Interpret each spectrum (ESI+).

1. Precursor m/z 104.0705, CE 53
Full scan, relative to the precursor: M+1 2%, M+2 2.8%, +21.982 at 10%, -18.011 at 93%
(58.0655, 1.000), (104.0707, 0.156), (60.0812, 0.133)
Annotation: C4H10NO2+; most likely C4H9NO2 as [M+H]+. No structure assigned. Class: Carboxylic acids and derivatives. Eluted at 3.9 min.
Candidates for C4H9NO2 [M+H]+, with the chance of each: 2-aminobutyric acid, CCC(N)C(=O)O: 14%; Dimethylglycine, CN(C)CC(=O)O: 4%; N-Ethylglycine, CCNCC(=O)O: 3%; other: 79%
Annotated peaks: 104.0707: precursor; 60.0812: C3H10N+ loss of CO2; 58.0655: C3H8N+ loss of CH2O2

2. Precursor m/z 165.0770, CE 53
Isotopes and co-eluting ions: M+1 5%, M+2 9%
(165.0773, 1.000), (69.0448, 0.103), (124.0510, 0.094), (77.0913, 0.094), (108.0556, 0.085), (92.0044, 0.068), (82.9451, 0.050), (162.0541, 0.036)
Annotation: Ion formula C7H9N4O+; adduct and structure open. Eluted at 6.4 min.
Annotated peaks: 165.0773: precursor; 124.0510: C5H6N3O+ loss of C2H3N; 108.0556: C5H6N3+ loss of C2H3NO; 69.0448: C3H5N2+ loss of C4H4N2O

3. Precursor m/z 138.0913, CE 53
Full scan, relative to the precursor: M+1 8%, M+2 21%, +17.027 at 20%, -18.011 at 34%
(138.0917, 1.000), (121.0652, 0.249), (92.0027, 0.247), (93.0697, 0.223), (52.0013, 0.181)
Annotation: Ion formula C8H12NO+; adduct and structure open. Eluted at 5.0 min.
Annotated peaks: 138.0917: precursor; 121.0652: C8H9O+ loss of NH3; 93.0697: C7H9+ loss of CH3NO

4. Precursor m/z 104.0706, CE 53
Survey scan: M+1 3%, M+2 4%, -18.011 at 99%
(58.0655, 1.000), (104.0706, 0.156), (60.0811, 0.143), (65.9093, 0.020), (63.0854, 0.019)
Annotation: Ion formula C4H10NO2+; adduct and structure open. Class: Carboxylic acids and derivatives. Eluted at 5.4 min.
Candidates for C4H9NO2 [M+H]+, with the chance of each: Dimethylglycine, CN(C)CC(=O)O: 26%; N-Ethylglycine, CCNCC(=O)O: 4%; 3-amino-1-hydroxybutan-2-one, CC(N)C(=O)CO: 4%; other: 66%
Annotated peaks: 104.0706: precursor; 60.0811: C3H10N+ loss of CO2; 58.0655: C3H8N+ loss of CH2O2

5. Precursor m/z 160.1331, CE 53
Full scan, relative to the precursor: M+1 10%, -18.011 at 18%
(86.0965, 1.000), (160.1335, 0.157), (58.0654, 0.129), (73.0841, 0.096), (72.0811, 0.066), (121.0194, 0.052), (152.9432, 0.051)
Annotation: Ion formula C8H18NO2+; adduct and structure open. Eluted at 4.9 min.
Annotated peaks: 160.1335: precursor; 86.0965: C5H12N+ loss of C3H6O2; 72.0811: C4H10N+ loss of C4H8O2; 58.0654: C3H8N+

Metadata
Mass spectrometer: Thermo Q Exactive Orbitrap
This injection: run type: blank
Dataset: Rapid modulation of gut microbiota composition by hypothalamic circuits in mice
